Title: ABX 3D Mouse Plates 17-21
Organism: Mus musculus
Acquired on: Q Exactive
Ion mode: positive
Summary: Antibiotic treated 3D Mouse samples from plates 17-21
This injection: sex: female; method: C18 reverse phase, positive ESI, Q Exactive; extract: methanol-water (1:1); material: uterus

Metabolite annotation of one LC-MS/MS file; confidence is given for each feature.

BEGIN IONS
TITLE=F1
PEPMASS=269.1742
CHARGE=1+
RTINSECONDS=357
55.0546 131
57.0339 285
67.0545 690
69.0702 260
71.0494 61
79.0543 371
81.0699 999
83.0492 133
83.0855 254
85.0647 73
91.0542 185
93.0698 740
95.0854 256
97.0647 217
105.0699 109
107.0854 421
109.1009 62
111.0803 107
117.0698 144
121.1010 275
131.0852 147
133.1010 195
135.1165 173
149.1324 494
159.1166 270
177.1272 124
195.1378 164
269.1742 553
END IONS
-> Ion formula C15H25O4+; adduct and structure open.
Peak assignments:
- m/z 269.1742 C15H25O4+ (precursor)
- m/z 195.1378 C12H19O2+
- m/z 177.1272 C12H17O+
- m/z 159.1166 C12H15+
- m/z 149.1324 C11H17+
- m/z 135.1165 C10H15+
- m/z 133.1010 C10H13+
- m/z 131.0852 C10H11+
- m/z 121.1010 C9H13+
- m/z 117.0698 C9H9+
- m/z 111.0803 C7H11O+
- m/z 109.1009 C8H13+
- m/z 107.0854 C8H11+
- m/z 105.0699 C8H9+
- m/z 97.0647 C6H9O+
- m/z 95.0854 C7H11+
- m/z 93.0698 C7H9+
- m/z 91.0542 C7H7+
- m/z 85.0647 C5H9O+
- m/z 83.0855 C6H11+
- m/z 83.0492 C5H7O+
- m/z 81.0699 C6H9+
- m/z 79.0543 C6H7+
- m/z 71.0494 C4H7O+
- m/z 69.0702 C5H9+
- m/z 67.0545 C5H7+
- m/z 57.0339 C3H5O+
- m/z 55.0546 C4H7+

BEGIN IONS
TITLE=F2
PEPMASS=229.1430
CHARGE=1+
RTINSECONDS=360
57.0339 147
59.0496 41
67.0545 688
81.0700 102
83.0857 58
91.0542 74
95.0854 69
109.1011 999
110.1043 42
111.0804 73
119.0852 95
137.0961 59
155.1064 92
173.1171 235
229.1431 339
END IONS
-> Likely formula C12H20O4 ([M+H]+, ion C12H21O4+).
Peak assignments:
- m/z 229.1431 C12H21O4+ (precursor)
- m/z 173.1171 C9H17O3+
- m/z 155.1064 C9H15O2+
- m/z 137.0961 C9H13O+
- m/z 119.0852 C9H11+
- m/z 111.0804 C7H11O+
- m/z 109.1011 C8H13+
- m/z 95.0854 C7H11+
- m/z 91.0542 C7H7+
- m/z 83.0857 C6H11+
- m/z 81.0700 C6H9+
- m/z 67.0545 C5H7+
- m/z 59.0496 C3H7O+
- m/z 57.0339 C3H5O+

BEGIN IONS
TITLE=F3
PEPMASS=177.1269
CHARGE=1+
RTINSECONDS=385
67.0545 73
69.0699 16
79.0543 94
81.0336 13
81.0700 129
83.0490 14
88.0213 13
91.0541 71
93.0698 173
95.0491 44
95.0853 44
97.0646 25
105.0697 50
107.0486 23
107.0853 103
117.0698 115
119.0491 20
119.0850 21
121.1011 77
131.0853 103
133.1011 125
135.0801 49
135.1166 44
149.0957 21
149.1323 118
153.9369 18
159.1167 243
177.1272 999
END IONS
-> Ion formula C12H17O+; adduct and structure open.
Peak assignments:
- m/z 177.1272 C12H17O+ (precursor)
- m/z 159.1167 C12H15+
- m/z 149.1323 C11H17+
- m/z 149.0957 C10H13O+
- m/z 135.1166 C10H15+
- m/z 135.0801 C9H11O+
- m/z 133.1011 C10H13+
- m/z 131.0853 C10H11+
- m/z 121.1011 C9H13+
- m/z 119.0850 C9H11+
- m/z 119.0491 C8H7O+
- m/z 117.0698 C9H9+
- m/z 107.0853 C8H11+
- m/z 107.0486 C7H7O+
- m/z 105.0697 C8H9+
- m/z 97.0646 C6H9O+
- m/z 95.0853 C7H11+
- m/z 95.0491 C6H7O+
- m/z 93.0698 C7H9+
- m/z 91.0541 C7H7+
- m/z 83.0490 C5H7O+
- m/z 81.0700 C6H9+
- m/z 81.0336 C5H5O+
- m/z 79.0543 C6H7+
- m/z 69.0699 C5H9+
- m/z 67.0545 C5H7+

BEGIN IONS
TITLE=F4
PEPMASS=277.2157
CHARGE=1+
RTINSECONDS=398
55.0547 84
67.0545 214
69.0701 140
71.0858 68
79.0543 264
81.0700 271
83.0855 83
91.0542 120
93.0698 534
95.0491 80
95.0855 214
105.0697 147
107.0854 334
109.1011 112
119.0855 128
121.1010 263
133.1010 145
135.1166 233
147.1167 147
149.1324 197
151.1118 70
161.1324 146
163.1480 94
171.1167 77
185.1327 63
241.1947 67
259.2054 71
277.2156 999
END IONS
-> Ion formula C18H29O2+; adduct and structure open.
Peak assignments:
- m/z 277.2156 C18H29O2+ (precursor)
- m/z 259.2054 C18H27O+
- m/z 241.1947 C18H25+
- m/z 163.1480 C12H19+
- m/z 161.1324 C12H17+
- m/z 151.1118 C10H15O+
- m/z 149.1324 C11H17+
- m/z 147.1167 C11H15+
- m/z 135.1166 C10H15+
- m/z 133.1010 C10H13+
- m/z 121.1010 C9H13+
- m/z 119.0855 C9H11+
- m/z 109.1011 C8H13+
- m/z 107.0854 C8H11+
- m/z 105.0697 C8H9+
- m/z 95.0855 C7H11+
- m/z 95.0491 C6H7O+
- m/z 93.0698 C7H9+
- m/z 91.0542 C7H7+
- m/z 83.0855 C6H11+
- m/z 81.0700 C6H9+
- m/z 79.0543 C6H7+
- m/z 71.0858 C5H11+
- m/z 69.0701 C5H9+
- m/z 67.0545 C5H7+
- m/z 55.0547 C4H7+

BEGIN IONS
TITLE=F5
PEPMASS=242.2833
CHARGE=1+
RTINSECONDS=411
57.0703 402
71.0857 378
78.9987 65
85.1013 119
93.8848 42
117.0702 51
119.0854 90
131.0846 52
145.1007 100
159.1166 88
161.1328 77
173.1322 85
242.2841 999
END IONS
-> Ion formula C16H36N+; adduct and structure open. Class: Organonitrogen compounds.
Peak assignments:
- m/z 242.2841 C16H36N+ (precursor)
- m/z 85.1013 C6H13+
- m/z 71.0857 C5H11+
- m/z 57.0703 C4H9+

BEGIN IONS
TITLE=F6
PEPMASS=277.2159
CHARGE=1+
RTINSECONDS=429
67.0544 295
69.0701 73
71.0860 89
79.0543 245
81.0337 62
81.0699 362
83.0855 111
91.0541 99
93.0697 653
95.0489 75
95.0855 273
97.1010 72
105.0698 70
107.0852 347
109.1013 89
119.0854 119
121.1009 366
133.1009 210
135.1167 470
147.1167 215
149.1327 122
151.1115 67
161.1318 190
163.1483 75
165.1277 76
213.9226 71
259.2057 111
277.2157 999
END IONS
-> Ion formula C18H29O2+; adduct and structure open.
Peak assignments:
- m/z 277.2157 C18H29O2+ (precursor)
- m/z 259.2057 C18H27O+
- m/z 165.1277 C11H17O+
- m/z 163.1483 C12H19+
- m/z 161.1318 C12H17+
- m/z 151.1115 C10H15O+
- m/z 149.1327 C11H17+
- m/z 147.1167 C11H15+
- m/z 135.1167 C10H15+
- m/z 133.1009 C10H13+
- m/z 121.1009 C9H13+
- m/z 119.0854 C9H11+
- m/z 109.1013 C8H13+
- m/z 107.0852 C8H11+
- m/z 105.0698 C8H9+
- m/z 97.1010 C7H13+
- m/z 95.0855 C7H11+
- m/z 95.0489 C6H7O+
- m/z 93.0697 C7H9+
- m/z 91.0541 C7H7+
- m/z 83.0855 C6H11+
- m/z 81.0699 C6H9+
- m/z 81.0337 C5H5O+
- m/z 79.0543 C6H7+
- m/z 71.0860 C5H11+
- m/z 69.0701 C5H9+
- m/z 67.0544 C5H7+

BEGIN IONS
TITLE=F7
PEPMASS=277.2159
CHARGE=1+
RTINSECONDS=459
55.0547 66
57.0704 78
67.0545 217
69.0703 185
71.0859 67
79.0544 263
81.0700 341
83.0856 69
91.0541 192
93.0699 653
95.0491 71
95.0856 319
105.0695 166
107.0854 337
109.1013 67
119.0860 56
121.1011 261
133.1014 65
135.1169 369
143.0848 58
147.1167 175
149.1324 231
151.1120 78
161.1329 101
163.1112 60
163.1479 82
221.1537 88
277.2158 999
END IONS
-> Ion formula C18H29O2+; adduct and structure open.
Peak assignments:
- m/z 277.2158 C18H29O2+ (precursor)
- m/z 221.1537 C14H21O2+
- m/z 163.1479 C12H19+
- m/z 163.1112 C11H15O+
- m/z 161.1329 C12H17+
- m/z 151.1120 C10H15O+
- m/z 149.1324 C11H17+
- m/z 147.1167 C11H15+
- m/z 143.0848 C11H11+
- m/z 135.1169 C10H15+
- m/z 133.1014 C10H13+
- m/z 121.1011 C9H13+
- m/z 119.0860 C9H11+
- m/z 109.1013 C8H13+
- m/z 107.0854 C8H11+
- m/z 105.0695 C8H9+
- m/z 95.0856 C7H11+
- m/z 95.0491 C6H7O+
- m/z 93.0699 C7H9+
- m/z 91.0541 C7H7+
- m/z 83.0856 C6H11+
- m/z 81.0700 C6H9+
- m/z 79.0544 C6H7+
- m/z 71.0859 C5H11+
- m/z 69.0703 C5H9+
- m/z 67.0545 C5H7+
- m/z 57.0704 C4H9+
- m/z 55.0547 C4H7+

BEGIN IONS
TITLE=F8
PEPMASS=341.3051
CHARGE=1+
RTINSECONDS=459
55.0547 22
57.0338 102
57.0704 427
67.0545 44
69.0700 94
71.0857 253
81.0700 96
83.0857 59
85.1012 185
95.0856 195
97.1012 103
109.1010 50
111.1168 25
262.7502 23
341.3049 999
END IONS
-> Ion formula C21H41O3+; adduct and structure open. Class: Glycerolipids.
Peak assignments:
- m/z 341.3049 C21H41O3+ (precursor)
- m/z 111.1168 C8H15+
- m/z 109.1010 C8H13+
- m/z 97.1012 C7H13+
- m/z 95.0856 C7H11+
- m/z 85.1012 C6H13+
- m/z 83.0857 C6H11+
- m/z 81.0700 C6H9+
- m/z 71.0857 C5H11+
- m/z 69.0700 C5H9+
- m/z 67.0545 C5H7+
- m/z 57.0704 C4H9+
- m/z 57.0338 C3H5O+
- m/z 55.0547 C4H7+

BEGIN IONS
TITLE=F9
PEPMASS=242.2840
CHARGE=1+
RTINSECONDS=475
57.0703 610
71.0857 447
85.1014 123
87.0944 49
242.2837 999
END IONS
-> Ion formula C16H36N+; adduct and structure open. Class: Organonitrogen compounds.
Peak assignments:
- m/z 242.2837 C16H36N+ (precursor)
- m/z 85.1014 C6H13+
- m/z 71.0857 C5H11+
- m/z 57.0703 C4H9+

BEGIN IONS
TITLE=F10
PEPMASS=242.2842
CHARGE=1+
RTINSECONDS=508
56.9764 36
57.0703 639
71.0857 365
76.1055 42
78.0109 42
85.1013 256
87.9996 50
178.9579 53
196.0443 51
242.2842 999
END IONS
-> Ion formula C16H36N+; adduct and structure open. Class: Organonitrogen compounds.
Peak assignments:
- m/z 242.2842 C16H36N+ (precursor)
- m/z 85.1013 C6H13+
- m/z 71.0857 C5H11+
- m/z 57.0703 C4H9+
